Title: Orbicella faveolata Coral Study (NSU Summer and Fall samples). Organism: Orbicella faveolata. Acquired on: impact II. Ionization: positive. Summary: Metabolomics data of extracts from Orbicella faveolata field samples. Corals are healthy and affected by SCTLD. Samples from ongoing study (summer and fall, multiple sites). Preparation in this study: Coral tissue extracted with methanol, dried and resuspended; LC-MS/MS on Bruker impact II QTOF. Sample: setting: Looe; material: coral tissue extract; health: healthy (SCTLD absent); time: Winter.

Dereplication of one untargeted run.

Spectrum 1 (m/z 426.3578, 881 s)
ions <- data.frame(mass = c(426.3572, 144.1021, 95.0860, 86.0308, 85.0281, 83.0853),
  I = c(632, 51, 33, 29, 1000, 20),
  label = c("precursor", "C7H14NO2+", NA, NA, "C4H5O2+", NA))
The ion is C25H48NO4+. Likely class: Fatty Acyls. Confidence 1.00.

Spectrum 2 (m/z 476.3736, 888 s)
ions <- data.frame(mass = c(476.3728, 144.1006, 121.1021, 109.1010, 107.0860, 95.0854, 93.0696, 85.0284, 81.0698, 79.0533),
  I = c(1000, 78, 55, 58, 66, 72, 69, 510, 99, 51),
  label = c("precursor", NA, NA, "C8H13+", "C8H11+", "C7H11+", "C7H9+", "C4H5O2+", "C6H9+", "C6H7+"))
The ion is C29H50NO4+. Likely class: Fatty Acyls. Confidence 1.00.

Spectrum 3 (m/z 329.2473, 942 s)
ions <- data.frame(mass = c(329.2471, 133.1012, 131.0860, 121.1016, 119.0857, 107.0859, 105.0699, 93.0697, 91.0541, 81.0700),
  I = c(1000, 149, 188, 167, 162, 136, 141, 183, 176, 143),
  label = c("precursor", "C10H13+", "C10H11+", "C9H13+", "C9H11+", "C8H11+", "C8H9+", "C7H9+", "C7H7+", "C6H9+"))
The ion is C22H33O2+. Confidence 1.00.

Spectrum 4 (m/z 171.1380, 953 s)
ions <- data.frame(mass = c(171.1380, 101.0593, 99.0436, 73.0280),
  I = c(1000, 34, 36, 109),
  label = c("precursor", "C5H9O2+", "C5H7O2+", "C3H5O2+"))
Likely formula C10H18O2 ([M+H]+, ion C10H19O2+). Confidence 0.94.

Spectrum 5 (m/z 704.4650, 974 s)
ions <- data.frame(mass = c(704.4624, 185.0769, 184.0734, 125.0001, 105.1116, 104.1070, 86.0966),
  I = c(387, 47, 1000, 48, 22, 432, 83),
  label = c("precursor", NA, NA, "C2H6O4P+", NA, "C5H14NO+", "C5H12N+"))
ether phosphatidylcholine; PC O-32:8; C40H66NO7P; [M+H]+.

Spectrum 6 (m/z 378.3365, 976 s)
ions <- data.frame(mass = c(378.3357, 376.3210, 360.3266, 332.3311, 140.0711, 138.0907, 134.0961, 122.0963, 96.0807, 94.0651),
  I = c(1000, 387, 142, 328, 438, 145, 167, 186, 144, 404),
  label = c("precursor", NA, "C24H42NO+", "C23H42N+", "C7H10NO2+", "C8H12NO+", "C9H12N+", "C8H12N+", "C6H10N+", "C6H8N+"))
Likely formula C24H43NO2 ([M+H]+, ion C24H44NO2+). Confidence 0.87.

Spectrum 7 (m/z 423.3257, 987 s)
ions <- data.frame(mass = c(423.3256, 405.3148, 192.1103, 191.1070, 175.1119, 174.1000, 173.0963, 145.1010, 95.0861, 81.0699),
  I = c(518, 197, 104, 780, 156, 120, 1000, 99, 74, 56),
  label = c("precursor", "C29H41O+", NA, "C12H15O2+", "C12H15O+", NA, "C12H13O+", "C11H13+", "C7H11+", "C6H9+"))
The ion is C29H43O2+. Likely class: Steroids and steroid derivatives. Confidence 1.00.

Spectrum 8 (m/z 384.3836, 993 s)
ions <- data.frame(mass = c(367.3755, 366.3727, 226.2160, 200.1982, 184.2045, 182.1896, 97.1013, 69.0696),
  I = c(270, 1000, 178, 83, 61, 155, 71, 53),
  label = c(NA, "C24H48NO+", "C14H28NO+", NA, NA, "C12H24N+", "C7H13+", "C5H9+"))
The ion is C24H50NO2+. Confidence 0.99.
